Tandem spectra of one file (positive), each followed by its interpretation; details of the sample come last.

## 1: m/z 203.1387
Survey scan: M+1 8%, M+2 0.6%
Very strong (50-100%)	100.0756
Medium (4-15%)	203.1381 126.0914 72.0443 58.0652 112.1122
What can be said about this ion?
Ion formula C9H19N2O3+; adduct and structure open. It comes off at 6.9 min. Collision energy 50.
Peaks: 203.1381 C9H19N2O3+ precursor; 126.0914 C7H12NO+ loss of C2H7NO2; 112.1122 C7H14N+ loss of C2H5NO3; 100.0756 C5H10NO+ loss of C4H9NO2; 72.0443 C3H6NO+ loss of C6H13NO2; 58.0652 C3H8N+ loss of C6H11NO3

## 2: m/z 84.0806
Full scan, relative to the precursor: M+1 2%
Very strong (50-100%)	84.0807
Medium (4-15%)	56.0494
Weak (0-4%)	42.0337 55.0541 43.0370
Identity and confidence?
Ion formula C5H10N+; adduct and structure open. It comes off at 6.9 min. Collision energy 50.
Peaks: 84.0807 C5H10N+ precursor; 56.0494 C3H6N+ loss of C2H4; 55.0541 C4H7+ loss of CH3N; 42.0337 C2H4N+ loss of C3H6

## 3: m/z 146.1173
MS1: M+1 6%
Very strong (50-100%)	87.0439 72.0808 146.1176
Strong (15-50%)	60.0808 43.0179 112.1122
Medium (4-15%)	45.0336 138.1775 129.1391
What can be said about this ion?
Ion formula C7H16NO2+; adduct and structure open. It comes off at 6.9 min. Collision energy 50.
Peaks: 146.1176 C7H16NO2+ precursor; 87.0439 C4H7O2+ loss of C3H9N; 72.0808 C4H10N+ loss of C3H6O2; 60.0808 C3H10N+ loss of C4H6O2; 45.0336 C2H5O+ loss of C5H11NO; 43.0179 C2H3O+ loss of C5H13NO

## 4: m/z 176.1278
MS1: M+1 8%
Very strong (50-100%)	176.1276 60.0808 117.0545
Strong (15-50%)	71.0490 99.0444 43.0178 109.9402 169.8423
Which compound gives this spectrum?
Ion formula C8H18NO3+; adduct and structure open. It comes off at 6.9 min. Collision energy 50.
Peaks: 176.1276 C8H18NO3+ precursor; 117.0545 C5H9O3+ loss of C3H9N; 99.0444 C5H7O2+ loss of C3H11NO; 71.0490 C4H7O+ loss of C4H11NO2; 60.0808 C3H10N+ loss of C5H8O3; 43.0178 C2H3O+ loss of C6H15NO2

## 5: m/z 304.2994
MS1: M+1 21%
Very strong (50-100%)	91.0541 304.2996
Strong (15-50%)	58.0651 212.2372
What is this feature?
Ion formula C21H38N+; adduct and structure open. Likely class: Benzene and substituted derivatives. It comes off at 7.0 min. Collision energy 50.
Peaks: 304.2996 C21H38N+ precursor; 212.2372 C14H30N+ loss of C7H8; 91.0541 C7H7+; 58.0651 C3H8N+

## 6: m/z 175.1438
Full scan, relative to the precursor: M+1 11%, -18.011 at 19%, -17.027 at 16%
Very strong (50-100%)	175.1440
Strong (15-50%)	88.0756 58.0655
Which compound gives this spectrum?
Ion formula C8H19N2O2+; adduct and structure open. It comes off at 7.0 min. Collision energy 50.
Peaks: 175.1440 C8H19N2O2+ precursor; 88.0756 C4H10NO+ loss of C4H9NO; 58.0655 C3H8N+ loss of C5H11NO2

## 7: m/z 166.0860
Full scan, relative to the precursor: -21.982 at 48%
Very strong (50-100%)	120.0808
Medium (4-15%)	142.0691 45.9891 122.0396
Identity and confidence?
Ion C9H12NO2+, likely [M+H]+ of C9H11NO2; structure open. It comes off at 7.0 min. Collision energy 50.
Peaks: 120.0808 C8H10N+ loss of CH2O2
Chance of each structure for C9H11NO2 [M+H]+: 0.20 Phenylalanine, NC(Cc1ccccc1)C(=O)O; 0.80 not listed

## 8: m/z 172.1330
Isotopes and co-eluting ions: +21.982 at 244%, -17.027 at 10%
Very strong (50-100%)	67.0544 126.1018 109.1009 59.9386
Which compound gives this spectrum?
Ion formula C9H18NO2+; adduct and structure open. It comes off at 7.0 min. Collision energy 50.
Peaks: 109.1009 C8H13+ loss of CH5NO2; 67.0544 C5H7+ loss of C4H11NO2

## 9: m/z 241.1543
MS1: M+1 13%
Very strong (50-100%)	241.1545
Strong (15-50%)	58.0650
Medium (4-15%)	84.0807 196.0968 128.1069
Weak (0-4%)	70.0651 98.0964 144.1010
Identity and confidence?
Ion formula C12H21N2O3+; adduct and structure open. Likely class: Carboxylic acids and derivatives. It comes off at 7.0 min. Collision energy 50.
Peaks: 241.1545 C12H21N2O3+ precursor; 196.0968 C10H14NO3+ loss of C2H7N; 144.1010 C7H14NO2+ loss of C5H7NO; 128.1069 C7H14NO+ loss of C5H7NO2; 98.0964 C6H12N+ loss of C6H9NO3; 84.0807 C5H10N+ loss of C7H11NO3; 70.0651 C4H8N+ loss of C8H13NO3; 58.0650 C3H8N+ loss of C9H13NO3
Chance of each structure: 0.30 N,N-dimethyl-prolyl-proline, C[N+]1(C)CCCC1C(=O)N1CCCC1C(=O)O as [M]+; 0.03 CN(C)CCC=CC(=O)N1CCCC1C(=O)O as [M+H]+ (in silico); 0.67 not listed

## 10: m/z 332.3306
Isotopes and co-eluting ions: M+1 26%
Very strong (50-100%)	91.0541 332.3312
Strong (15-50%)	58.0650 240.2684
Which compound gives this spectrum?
Ion formula C23H42N+; adduct and structure open. It comes off at 7.0 min. Collision energy 50.
Peaks: 332.3312 C23H42N+ precursor; 240.2684 C16H34N+ loss of C7H8; 91.0541 C7H7+; 58.0650 C3H8N+

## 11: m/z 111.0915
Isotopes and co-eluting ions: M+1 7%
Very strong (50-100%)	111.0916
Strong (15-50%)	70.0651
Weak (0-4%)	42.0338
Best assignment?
Ion formula C6H11N2+; adduct and structure open. It comes off at 7.0 min. Collision energy 50.
Peaks: 111.0916 C6H11N2+ precursor; 70.0651 C4H8N+ loss of C2H3N; 42.0338 C2H4N+ loss of C4H7N

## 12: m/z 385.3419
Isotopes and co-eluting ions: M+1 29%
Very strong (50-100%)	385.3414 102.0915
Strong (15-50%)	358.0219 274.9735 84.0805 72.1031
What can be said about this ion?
Ion formula C22H45N2O3+; adduct and structure open. It comes off at 7.0 min. Collision energy 50.
Peaks: 385.3414 C22H45N2O3+ precursor; 102.0915 C5H12NO+; 84.0805 C5H10N+

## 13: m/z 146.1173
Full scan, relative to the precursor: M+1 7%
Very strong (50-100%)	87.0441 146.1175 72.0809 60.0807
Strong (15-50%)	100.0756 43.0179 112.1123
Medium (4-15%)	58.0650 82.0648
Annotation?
Ion formula C7H16NO2+; adduct and structure open. It comes off at 7.0 min. Collision energy 50.
Peaks: 146.1175 C7H16NO2+ precursor; 100.0756 C5H10NO+ loss of C2H6O; 87.0441 C4H7O2+ loss of C3H9N; 82.0648 C5H8N+ loss of C2H8O2; 72.0809 C4H10N+ loss of C3H6O2; 60.0807 C3H10N+ loss of C4H6O2; 58.0650 C3H8N+ loss of C4H8O2; 43.0179 C2H3O+ loss of C5H13NO

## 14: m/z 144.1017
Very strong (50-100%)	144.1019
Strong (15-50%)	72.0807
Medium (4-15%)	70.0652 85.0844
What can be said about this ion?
Ion formula C7H14NO2+; adduct and structure open. It comes off at 7.0 min. Collision energy 50.
Peaks: 144.1019 C7H14NO2+ precursor; 72.0807 C4H10N+ loss of C3H4O2; 70.0652 C4H8N+ loss of C3H6O2

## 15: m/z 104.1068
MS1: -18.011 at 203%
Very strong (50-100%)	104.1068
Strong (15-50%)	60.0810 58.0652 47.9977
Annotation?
Ion formula C5H14NO+; adduct and structure open. It comes off at 7.0 min. Collision energy 50.
Peaks: 104.1068 C5H14NO+ precursor; 60.0810 C3H10N+ loss of C2H4O; 58.0652 C3H8N+ loss of C2H6O

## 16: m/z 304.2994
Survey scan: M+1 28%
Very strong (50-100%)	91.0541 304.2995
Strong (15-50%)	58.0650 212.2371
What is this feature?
Benzododecinium, CCCCCCCCCCCC[N+](C)(C)Cc1ccccc1 or a close isomer (C21H38N, [M]+). Likely class: Benzene and substituted derivatives. It comes off at 7.0 min. Collision energy 50.
Peaks: 304.2995 C21H38N+ precursor; 212.2371 C14H30N+ loss of C7H8; 91.0541 C7H7+; 58.0650 C3H8N+
Chance of each structure for C21H38N [M]+: 0.97 Benzododecinium, CCCCCCCCCCCC[N+](C)(C)Cc1ccccc1; 0.03 not listed

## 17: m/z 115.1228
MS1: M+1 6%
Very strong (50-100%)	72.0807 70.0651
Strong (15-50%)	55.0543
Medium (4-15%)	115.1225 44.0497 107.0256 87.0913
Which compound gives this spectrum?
Ion C6H15N2+, likely [M+H]+ of C6H14N2; structure open. Likely class: Organonitrogen compounds. It comes off at 7.0 min. Collision energy 50.
Peaks: 115.1225 C6H15N2+ precursor; 87.0913 C4H11N2+ loss of C2H4; 72.0807 C4H10N+ loss of C2H5N; 70.0651 C4H8N+ loss of C2H7N; 55.0543 C4H7+ loss of C2H8N2; 44.0497 C2H6N+ loss of C4H9N

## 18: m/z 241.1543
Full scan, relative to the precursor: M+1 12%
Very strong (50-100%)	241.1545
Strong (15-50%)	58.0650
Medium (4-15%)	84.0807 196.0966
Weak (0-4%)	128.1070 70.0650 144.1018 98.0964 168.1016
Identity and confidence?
Ion formula C12H21N2O3+; adduct and structure open. It comes off at 7.1 min. Collision energy 50.
Peaks: 241.1545 C12H21N2O3+ precursor; 196.0966 C10H14NO3+ loss of C2H7N; 168.1016 C9H14NO2+ loss of C3H7NO; 144.1018 C7H14NO2+ loss of C5H7NO; 128.1070 C7H14NO+ loss of C5H7NO2; 98.0964 C6H12N+ loss of C6H9NO3; 84.0807 C5H10N+ loss of C7H11NO3; 70.0650 C4H8N+ loss of C8H13NO3; 58.0650 C3H8N+ loss of C9H13NO3
Chance of each structure: 0.30 N,N-dimethyl-prolyl-proline, C[N+]1(C)CCCC1C(=O)N1CCCC1C(=O)O as [M]+; 0.03 CN(C)CCC=CC(=O)N1CCCC1C(=O)O as [M+H]+ (in silico); 0.67 not listed

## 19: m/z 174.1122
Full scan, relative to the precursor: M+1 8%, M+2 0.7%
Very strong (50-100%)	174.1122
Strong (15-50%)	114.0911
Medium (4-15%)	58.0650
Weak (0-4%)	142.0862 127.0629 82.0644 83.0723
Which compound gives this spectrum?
Ion formula C8H16NO3+; adduct and structure open. It comes off at 7.1 min. Collision energy 50.
Peaks: 174.1122 C8H16NO3+ precursor; 142.0862 C7H12NO2+ loss of CH4O; 114.0911 C6H12NO+ loss of C2H4O2; 82.0644 C5H8N+ loss of C3H8O3; 58.0650 C3H8N+ loss of C5H8O3
Chance of each structure for C8H16NO3 [M]+: 0.12 COC(=O)C1CC(O)C[N+]1(C)C (in silico); 0.07 COC(=O)C1C(O)CC[N+]1(C)C (in silico); 0.81 not listed

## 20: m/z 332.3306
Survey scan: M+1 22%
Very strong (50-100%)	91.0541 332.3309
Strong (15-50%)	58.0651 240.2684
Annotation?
Ion formula C23H42N+; adduct and structure open. It comes off at 7.1 min. Collision energy 50.
Peaks: 332.3309 C23H42N+ precursor; 240.2684 C16H34N+ loss of C7H8; 91.0541 C7H7+; 58.0651 C3H8N+

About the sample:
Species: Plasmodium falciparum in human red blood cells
Acquired on: Thermo Orbitrap Exploris 240
Material: red blood cells
Health: infected
Time: 8 h
Treatment: vehicle (DMSO)
Strain: PfD7-GFP
Sample: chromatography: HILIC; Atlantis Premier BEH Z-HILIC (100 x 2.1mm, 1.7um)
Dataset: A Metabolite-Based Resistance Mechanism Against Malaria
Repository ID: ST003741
